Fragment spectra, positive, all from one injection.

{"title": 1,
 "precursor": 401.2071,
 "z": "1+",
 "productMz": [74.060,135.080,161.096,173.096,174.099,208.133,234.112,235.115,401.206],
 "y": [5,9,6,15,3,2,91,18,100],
 "annotation": ["C3H8NO+","C9H11O+","C11H13O+","C12H13O+","","","C13H16NO3+","","C22H29N2O5+ (precursor)"]}
ID: C22H29N2O5+; most likely C22H28N2O5 as [M+H]+. No structure assigned. Confidence 0.86. RT = 312 s.
Possible structures for C22H28N2O5 [M+H]+ (probability): CC(Cc1ccc(OCC2CNC(=O)O2)cc1)NCC(O)COc1ccccc1 (in silico) 20%; not listed 80%

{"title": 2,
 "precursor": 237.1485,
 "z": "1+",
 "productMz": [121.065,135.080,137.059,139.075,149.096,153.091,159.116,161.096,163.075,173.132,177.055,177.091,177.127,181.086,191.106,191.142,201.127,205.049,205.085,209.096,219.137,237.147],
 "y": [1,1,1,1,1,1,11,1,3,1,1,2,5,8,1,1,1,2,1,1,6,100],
 "annotation": ["C8H9O+","C9H11O+","C8H9O2+","C8H11O2+","C10H13O+","C9H13O2+","C12H15+","C11H13O+","C10H11O2+","C13H17+","","C11H13O2+","C12H17O+","C10H13O3+","C12H15O2+","C13H19O+","C14H17O+","","","","C14H19O2+","C14H21O3+ (precursor)"]}
ID: Ion formula C14H21O3+; adduct and structure open. Confidence 1.00. RT = 349 s

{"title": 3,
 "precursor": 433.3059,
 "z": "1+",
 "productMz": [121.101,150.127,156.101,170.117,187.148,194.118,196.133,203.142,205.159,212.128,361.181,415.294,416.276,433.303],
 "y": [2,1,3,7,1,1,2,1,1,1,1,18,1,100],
 "annotation": ["C9H13+","C10H16N+","C8H14NO2+","C9H16NO2+","C14H19+","C11H16NO2+","C11H18NO2+","C14H19O+","C14H21O+","C11H18NO3+","","C25H39N2O3+","","C25H41N2O4+ (precursor)"]}
ID: Ion formula C25H41N2O4+; adduct and structure open. Confidence 1.00. RT = 298 s

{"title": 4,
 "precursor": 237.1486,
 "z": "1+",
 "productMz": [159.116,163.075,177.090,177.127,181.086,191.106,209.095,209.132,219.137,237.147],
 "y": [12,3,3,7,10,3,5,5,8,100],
 "annotation": ["C12H15+","C10H11O2+","C11H13O2+","C12H17O+","C10H13O3+","C12H15O2+","","","C14H19O2+","C14H21O3+ (precursor)"]}
ID: C14H21O3+; most likely C14H20O3 as [M+H]+. No structure assigned. Confidence 0.91. RT = 324 s

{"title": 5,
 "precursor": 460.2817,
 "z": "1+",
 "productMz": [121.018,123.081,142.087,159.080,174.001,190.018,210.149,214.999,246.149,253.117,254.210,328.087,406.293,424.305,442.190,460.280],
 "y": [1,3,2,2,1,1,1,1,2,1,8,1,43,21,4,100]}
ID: No annotation. RT = 364 s

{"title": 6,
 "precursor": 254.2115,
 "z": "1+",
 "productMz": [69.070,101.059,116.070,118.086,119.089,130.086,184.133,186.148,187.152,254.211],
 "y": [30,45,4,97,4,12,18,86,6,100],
 "annotation": ["C5H9+","C5H9O2+","C5H10NO2+","C5H12NO2+","","C6H12NO2+","C10H18NO2+","C10H20NO2+","","C15H28NO2+ (precursor)"]}
ID: Ion formula C15H28NO2+; adduct and structure open. Confidence 1.00. RT = 297 s

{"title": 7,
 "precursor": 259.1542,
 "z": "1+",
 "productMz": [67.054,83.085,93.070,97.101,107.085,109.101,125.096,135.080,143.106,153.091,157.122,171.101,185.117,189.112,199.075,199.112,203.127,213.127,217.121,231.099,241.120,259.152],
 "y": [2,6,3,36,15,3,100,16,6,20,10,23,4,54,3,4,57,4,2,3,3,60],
 "annotation": ["","C6H11+","","C7H13+","C8H11+","","C8H13O+","C9H11O+","C8H15O2+","C9H13O2+","C9H17O2+","C9H15O3+","","C9H17O4+","","","C10H19O4+","","","","","C13H23O5+ (precursor)"]}
ID: C13H23O5+; most likely C13H22O5 as [M+H]+. No structure assigned. Confidence 0.70. RT = 339 s

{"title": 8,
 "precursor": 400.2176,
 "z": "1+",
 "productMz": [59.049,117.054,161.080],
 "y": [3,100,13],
 "annotation": ["","C5H9O3+","C7H13O4+"]}
ID: Tentative composition C16H34NO10+. Another ion of the same compound would help confirm this. Confidence 0.81. RT = 273 s

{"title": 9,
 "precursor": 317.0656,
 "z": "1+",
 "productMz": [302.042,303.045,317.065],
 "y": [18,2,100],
 "annotation": ["C15H10O7+•","","C16H13O7+ (precursor)"]}
ID: Ion formula C16H13O7+; adduct and structure open. Confidence 1.00. RT = 337 s

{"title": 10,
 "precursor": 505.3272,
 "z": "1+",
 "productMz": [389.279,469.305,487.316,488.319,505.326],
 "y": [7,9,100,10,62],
 "annotation": ["C23H37N2O3+","C28H41N2O4+","C28H43N2O5+","","C28H45N2O6+ (precursor)"]}
ID: C28H45N2O6+; most likely C28H44N2O6 as [M+H]+. No structure assigned. Confidence 0.76. RT = 375 s

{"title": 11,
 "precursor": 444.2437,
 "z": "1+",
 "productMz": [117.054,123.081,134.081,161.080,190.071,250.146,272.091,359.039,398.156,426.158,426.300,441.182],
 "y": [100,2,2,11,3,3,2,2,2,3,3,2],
 "annotation": ["C5H9O3+","","","C7H13O4+","","","","","","","",""]}
ID: C18H38NO11+; most likely C18H34O11 as [M+NH4]+. No structure assigned. Confidence 0.94. RT = 286 s.
Possible structures for C18H34O11 [M+NH4]+ (probability): COC(=O)COCCOCCOCCOCCOCCOCCOCC(=O)OC 46%; O=C(O)CCOCCOCCOCCOCCOCCOCCOCCC(=O)O 5%; not listed 49%

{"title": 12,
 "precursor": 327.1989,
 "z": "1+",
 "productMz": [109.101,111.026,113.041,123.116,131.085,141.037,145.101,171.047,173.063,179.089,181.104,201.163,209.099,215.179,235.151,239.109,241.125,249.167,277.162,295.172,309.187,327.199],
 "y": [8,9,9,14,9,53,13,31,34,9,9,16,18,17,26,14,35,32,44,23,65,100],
 "annotation": ["C8H13+","C6H7S+","C6H9S+","C9H15+","C10H11+","C7H9OS+","C11H13+","C8H11O2S+","C8H13O2S+","C11H15S+","C11H17S+","C15H21+","C12H17OS+","C16H23+","C15H23S+","C13H19O2S+","C13H21O2S+","C16H25S+","C17H25OS+","C17H27O2S+","C18H29O2S+","C18H31O3S+ (precursor)"]}
ID: Ion formula C18H31O3S+; adduct and structure open. Confidence 0.97. RT = 274 s

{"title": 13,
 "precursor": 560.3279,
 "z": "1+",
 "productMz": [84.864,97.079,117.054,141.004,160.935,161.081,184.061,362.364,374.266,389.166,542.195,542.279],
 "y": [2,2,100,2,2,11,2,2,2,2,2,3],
 "annotation": ["","","C5H9O3+","","","C7H13O4+","","","","","",""]}
ID: C24H50NO13+; most likely C24H46O13 as [M+NH4]+. No structure assigned. Confidence 0.98. RT = 305 s.
Possible structures for C24H46O13 [M+NH4]+ (probability): CCOC(=O)CCOCCOCCOCCOCCOCCOCCOCCOCCOCC(=O)OC 39%; COC(=O)CCOCCOCCOCCOCCOCCOCCOCCOCCOCCC(=O)OC 5%; not listed 56%

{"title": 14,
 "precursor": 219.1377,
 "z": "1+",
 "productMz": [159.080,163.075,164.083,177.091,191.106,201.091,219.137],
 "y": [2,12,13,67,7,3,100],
 "annotation": ["","C10H11O2+","C10H12O2+•","C11H13O2+","C12H15O2+","","C14H19O2+ (precursor)"]}
ID: Ion formula C14H19O2+; adduct and structure open. Confidence 0.99. RT = 363 s

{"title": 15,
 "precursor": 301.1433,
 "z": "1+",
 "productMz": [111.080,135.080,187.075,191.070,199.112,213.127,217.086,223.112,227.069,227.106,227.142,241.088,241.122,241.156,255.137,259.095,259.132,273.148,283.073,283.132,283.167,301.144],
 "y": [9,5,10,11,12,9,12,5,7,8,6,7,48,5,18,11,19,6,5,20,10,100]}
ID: Not annotated. RT = 365 s

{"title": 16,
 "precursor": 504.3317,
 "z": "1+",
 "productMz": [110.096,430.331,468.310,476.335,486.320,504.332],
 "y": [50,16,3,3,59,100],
 "annotation": ["C7H12N+","C27H44NO3+","C29H42NO4+","C28H46NO5+","C29H44NO5+","C29H46NO6+ (precursor)"]}
ID: C29H46NO6+; most likely C29H45NO6 as [M+H]+. No structure assigned. Confidence 0.92. RT = 371 s

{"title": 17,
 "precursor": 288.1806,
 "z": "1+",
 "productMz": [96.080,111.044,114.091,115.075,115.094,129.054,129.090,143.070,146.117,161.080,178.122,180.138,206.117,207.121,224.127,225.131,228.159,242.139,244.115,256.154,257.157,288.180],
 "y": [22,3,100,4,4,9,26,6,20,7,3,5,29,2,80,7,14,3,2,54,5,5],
 "annotation": ["C6H10N+","","C6H12NO+","","","C6H9O3+","C7H13O2+","C7H11O3+","C7H16NO2+","C7H13O4+","","C11H18NO+","C12H16NO2+","","C12H18NO3+","","C12H22NO3+","","","C13H22NO4+","","C14H26NO5+ (precursor)"]}
ID: C14H26NO5+; most likely C14H25NO5 as [M+H]+. No structure assigned. Class: Fatty Acyls. Confidence 0.99. RT = 325 s.
Possible structures for C14H25NO5 [M+H]+ (probability): COC(=O)CCCCCNC(=O)CCCCCC(=O)O (in silico) 10%; COC(=O)CCCCCNC(=O)CCCCC(=O)OC (in silico) 5%; not listed 85%

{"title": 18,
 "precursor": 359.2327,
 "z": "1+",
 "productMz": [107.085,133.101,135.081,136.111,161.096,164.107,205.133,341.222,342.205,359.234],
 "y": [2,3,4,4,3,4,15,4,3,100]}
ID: No annotation. RT = 281 s

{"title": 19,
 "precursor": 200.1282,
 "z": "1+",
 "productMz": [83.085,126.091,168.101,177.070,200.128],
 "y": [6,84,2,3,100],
 "annotation": ["C6H11+","C7H12NO+","","","C10H18NO3+ (precursor)"]}
ID: Ion formula C10H18NO3+; adduct and structure open. Confidence 1.00. RT = 288 s

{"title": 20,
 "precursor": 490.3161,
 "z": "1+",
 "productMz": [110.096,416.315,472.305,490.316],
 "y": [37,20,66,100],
 "annotation": ["C7H12N+","C26H42NO3+","C28H42NO5+","C28H44NO6+ (precursor)"]}
ID: Ion formula C28H44NO6+; adduct and structure open. Confidence 0.99. RT = 364 s.
Possible structures for C28H43NO6 [M+H]+ (probability): Borrelidin, CC1CC(C)CC(C)C(O)C(C#N)=CC=CCC(C2CCCC2C(=O)O)OC(=O)CC(O)C(C)C1 18%; not listed 82%

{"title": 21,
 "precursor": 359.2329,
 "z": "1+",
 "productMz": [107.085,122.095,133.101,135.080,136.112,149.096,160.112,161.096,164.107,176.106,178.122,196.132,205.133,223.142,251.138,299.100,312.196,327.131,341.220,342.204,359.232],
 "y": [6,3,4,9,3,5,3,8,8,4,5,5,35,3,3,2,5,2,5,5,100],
 "annotation": ["C8H11+","C8H12N+","C10H13+","C9H11O+","C9H14N+","C10H13O+","C11H14N+","C11H13O+","C10H14NO+","C11H14NO+","C11H16NO+","C11H18NO2+","C12H17N2O+","","C13H19N2O3+","","","","C21H29N2O2+","C21H28NO3+","C21H31N2O3+ (precursor)"]}
ID: Ion formula C21H31N2O3+; adduct and structure open. Confidence 0.93. RT = 282 s

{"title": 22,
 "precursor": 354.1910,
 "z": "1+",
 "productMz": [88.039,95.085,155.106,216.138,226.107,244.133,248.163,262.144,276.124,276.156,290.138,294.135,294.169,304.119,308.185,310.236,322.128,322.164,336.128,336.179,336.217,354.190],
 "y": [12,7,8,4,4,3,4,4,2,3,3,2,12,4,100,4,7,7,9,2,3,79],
 "annotation": ["C3H6NO2+","C7H11+","C9H15O2+","","C11H16NO4+","","C15H22NO2+","","","","","","C16H24NO4+","","C17H26NO4+","","","C17H24NO5+","","","","C18H28NO6+ (precursor)"]}
ID: C18H28NO6+; most likely C18H27NO6 as [M+H]+. No structure assigned. Confidence 0.94. RT = 276 s

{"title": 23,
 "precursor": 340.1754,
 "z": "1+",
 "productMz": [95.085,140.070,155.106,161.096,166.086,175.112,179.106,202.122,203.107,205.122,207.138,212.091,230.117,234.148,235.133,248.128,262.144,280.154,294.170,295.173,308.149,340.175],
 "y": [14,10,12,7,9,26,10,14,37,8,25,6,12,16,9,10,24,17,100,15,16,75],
 "annotation": ["C7H11+","C7H10NO2+","C9H15O2+","C11H13O+","C9H12NO2+","C12H15O+","C11H15O2+","C13H16NO+","C13H15O2+","C13H17O2+","C13H19O2+","C10H14NO4+","C14H16NO2+","C14H20NO2+","C14H19O3+","C14H18NO3+","C15H20NO3+","C15H22NO4+","C16H24NO4+","","C16H22NO5+","C17H26NO6+ (precursor)"]}
ID: C17H26NO6+; most likely C17H25NO6 as [M+H]+. No structure assigned. Class: Carboxylic acids and derivatives. Confidence 0.98. RT = 270 s

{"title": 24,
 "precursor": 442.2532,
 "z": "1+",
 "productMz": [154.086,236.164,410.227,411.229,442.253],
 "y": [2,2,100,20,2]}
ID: Unknown. RT = 346 s

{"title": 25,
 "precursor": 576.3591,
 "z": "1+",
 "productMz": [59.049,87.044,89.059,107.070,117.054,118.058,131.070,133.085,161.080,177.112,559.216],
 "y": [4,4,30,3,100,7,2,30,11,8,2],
 "annotation": ["","","C4H9O2+","","C5H9O3+","","","C6H13O3+","C7H13O4+","C8H17O4+",""]}
ID: C25H54NO13+; most likely C25H50O13 as [M+NH4]+. No structure assigned. Confidence 0.99. RT = 269 s.
Possible structures for C25H50O13 [M+NH4]+ (probability): CCOCCOCCOCCOCCOCCOCCOCCOCCOCCOCCOCC(=O)OC 29%; CCOC(=O)CCOCCOCCOCCOCCOCCOCCOCCOCCOCCOCCO 6%; not listed 65%

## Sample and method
Source given for the study: environmental samples
MS platform: LTQ Orbitrap Elite
Study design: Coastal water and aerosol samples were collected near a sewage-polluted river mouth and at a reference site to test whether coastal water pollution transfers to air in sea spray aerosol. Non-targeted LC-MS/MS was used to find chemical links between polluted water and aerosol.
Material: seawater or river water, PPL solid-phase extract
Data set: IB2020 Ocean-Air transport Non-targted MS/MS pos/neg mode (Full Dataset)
